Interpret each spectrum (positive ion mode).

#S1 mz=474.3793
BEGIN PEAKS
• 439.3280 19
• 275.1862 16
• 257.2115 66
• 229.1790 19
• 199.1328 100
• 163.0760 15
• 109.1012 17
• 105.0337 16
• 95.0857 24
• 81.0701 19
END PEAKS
Ion formula C26H52NO6+; adduct and structure open. This ion alone may not settle the call. (p = 0.91). tR 675 s.
Fragment ions: 81.0701 C6H9+; 95.0857 C7H11+; 105.0337 C7H5O+; 109.1012 C8H13+; 163.0760 C10H11O2+; 199.1328 C11H19O3+; 229.1790 C13H25O3+; 257.2115 C15H29O3+; 275.1862 C14H27O5+

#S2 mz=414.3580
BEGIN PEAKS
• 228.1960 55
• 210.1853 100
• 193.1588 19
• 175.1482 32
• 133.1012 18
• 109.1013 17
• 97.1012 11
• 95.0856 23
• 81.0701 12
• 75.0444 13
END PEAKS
Tentative composition C24H48NO4+. (p = 0.85). tR 676 s.
Fragment ions: 75.0444 C3H7O2+; 81.0701 C6H9+; 95.0856 C7H11+; 97.1012 C7H13+; 109.1013 C8H13+; 133.1012 C10H13+; 175.1482 C13H19+; 193.1588 C13H21O+; 210.1853 C13H24NO+; 228.1960 C13H26NO2+

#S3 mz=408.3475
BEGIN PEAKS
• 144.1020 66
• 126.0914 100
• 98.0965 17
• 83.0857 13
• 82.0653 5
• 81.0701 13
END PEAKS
Ion formula C25H46NO3+; adduct and structure open. (p = 0.96). tR 678 s.
Fragment ions: 81.0701 C6H9+; 82.0653 C5H8N+; 83.0857 C6H11+; 98.0965 C6H12N+; 126.0914 C7H12NO+; 144.1020 C7H14NO2+

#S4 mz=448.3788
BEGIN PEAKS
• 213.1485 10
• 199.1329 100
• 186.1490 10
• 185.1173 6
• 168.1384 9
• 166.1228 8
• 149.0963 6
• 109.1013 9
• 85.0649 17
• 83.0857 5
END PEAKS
Tentative composition C28H50NO3+. (p = 0.75). tR 679 s.
Fragment ions: 83.0857 C6H11+; 85.0649 C5H9O+; 109.1013 C8H13+; 149.0963 C10H13O+; 166.1228 C10H16NO+; 168.1384 C10H18NO+; 185.1173 C10H17O3+; 186.1490 C10H20NO2+; 199.1329 C11H19O3+; 213.1485 C12H21O3+

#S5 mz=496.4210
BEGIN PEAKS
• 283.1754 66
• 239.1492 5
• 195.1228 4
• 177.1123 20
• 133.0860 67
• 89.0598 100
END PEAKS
Likely formula C26H54O7 ([M+NH4]+, ion C26H58NO7+). (p = 0.91). tR 680 s.
Structure candidates for C26H54O7 [M+NH4]+, most likely first: 3,6,9,12,15,18-Hexaoxadotriacontan-1-ol, CCCCCCCCCCCCCCOCCOCCOCCOCCOCCOCCO 30%; CCCCCCCCCCCCC(C)OCCOCCOCCOCCOCCOCCO (in silico) 7%; other 63%
Fragment ions: 195.1228 C8H19O5+; 239.1492 C10H23O6+; 283.1754 C12H27O7+

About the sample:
Source given for the study: environmental samples
Instrument: Q Exactive
Study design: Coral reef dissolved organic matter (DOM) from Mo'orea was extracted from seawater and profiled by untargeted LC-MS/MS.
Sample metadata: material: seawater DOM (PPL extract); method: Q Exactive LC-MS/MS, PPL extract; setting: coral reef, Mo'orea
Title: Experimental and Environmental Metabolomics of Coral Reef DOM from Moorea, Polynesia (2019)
